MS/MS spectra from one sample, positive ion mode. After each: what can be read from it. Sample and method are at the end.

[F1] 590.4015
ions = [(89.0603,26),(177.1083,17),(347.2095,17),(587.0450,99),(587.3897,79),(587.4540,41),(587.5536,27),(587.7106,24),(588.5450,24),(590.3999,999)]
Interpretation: No confident match or formula. Observed at 9.7 min.

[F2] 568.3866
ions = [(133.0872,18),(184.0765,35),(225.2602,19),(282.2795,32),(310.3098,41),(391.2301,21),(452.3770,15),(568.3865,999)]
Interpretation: No annotation. Observed at 9.8 min.

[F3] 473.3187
ions = [(249.0681,230,"C13H14O3P+"),(250.0714,38),(305.1295,489,"C17H22O3P+ (loss of C12H24)"),(306.1321,105),(361.1930,999,"C21H30O3P+ (loss of C8H16)"),(362.1958,310),(417.2536,213),(418.2575,63),(473.3192,42,"precursor")]
Interpretation: Likely formula C29H45O3P ([M+H]+, ion C29H46O3P+). Observed at 9.8 min.
Chance of each structure for C29H45O3P [M+H]+: CC(C)(C)c1ccc(OP(C)(=O)Oc2ccc(C(C)(C)C)cc2C(C)(C)C)c(C(C)(C)C)c1, p=25%; bis(2,4-ditert-butylphenyl) methyl phosphite, COP(Oc1ccc(C(C)(C)C)cc1C(C)(C)C)Oc1ccc(C(C)(C)C)cc1C(C)(C)C, p=14%; Cc1cc(C(C)(C)C)c(OP(O)Oc2ccc(C(C)(C)C)cc2C(C)(C)C)c(C(C)(C)C)c1, p=11%; other, p=50%

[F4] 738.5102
ions = [(135.1180,51),(149.1346,51),(184.0735,759,"C5H15NO4P+"),(185.0771,64),(219.2096,63),(237.2183,57),(311.2576,290,"C19H35O3+"),(312.2580,88),(330.2803,111,"C22H36NO+"),(361.2749,73,"C23H37O3+"),(375.2556,82),(377.2680,49,"C23H37O4+"),(595.4706,103),(596.4872,79),(597.4894,999,"C39H65O4+ (loss of C2H8NO4P)"),(598.4919,596),(599.4956,152),(655.4441,61),(655.9496,70),(656.4541,51),(735.4728,90),(735.5085,129),(736.0054,101),(736.5161,114),(738.5024,105,"precursor")]
Interpretation: Ion formula C41H73NO8P+; adduct and structure open. Observed at 10.4 min.

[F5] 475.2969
ions = [(147.1205,40),(251.0458,789,"C12H12O4P+"),(252.0480,129),(307.1101,897,"C16H20O4P+ (loss of C12H24)"),(308.1096,154),(309.1128,45),(337.2730,61),(363.1716,999,"C20H28O4P+ (loss of C8H16)"),(364.1756,197),(365.1830,39),(419.2352,98,"C24H36O4P+ (loss of C4H8)"),(473.3398,47),(475.3018,40,"precursor")]
Interpretation: Likely formula C28H43O4P ([M+H]+, ion C28H44O4P+). Likely class: Organic phosphoric acids and derivatives. Observed at 10.5 min.
Chance of each structure for C28H43O4P [M+H]+: bis(2,4-ditert-butylphenyl) hydrogen phosphate, CC(C)(C)c1ccc(OP(=O)(O)Oc2ccc(C(C)(C)C)cc2C(C)(C)C)c(C(C)(C)C)c1, p=30%; bis(2,6-ditert-butylphenyl) hydrogen phosphate, CC(C)(C)c1cccc(C(C)(C)C)c1OP(=O)(O)Oc1c(C(C)(C)C)cccc1C(C)(C)C, p=7%; CC(C)(C)CC(C)(C)c1ccc(OP(=O)(O)Oc2ccc(C(C)(C)CC(C)(C)C)cc2)cc1, p=4%; bis(3,5-ditert-butylphenyl) hydrogen phosphate, CC(C)(C)c1cc(OP(=O)(O)Oc2cc(C(C)(C)C)cc(C(C)(C)C)c2)cc(C(C)(C)C)c1, p=3%; other, p=56%

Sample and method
Source given for the study: food metagenome
Acquired on: maXis
Setting: solid material, frozen
Extract: ethanol-water (19:1)
Method: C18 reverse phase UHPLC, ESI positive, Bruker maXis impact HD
Material: Chicken_breast_raw
Dataset: GFOP - Food - Beverage - Data set 1
Keywords: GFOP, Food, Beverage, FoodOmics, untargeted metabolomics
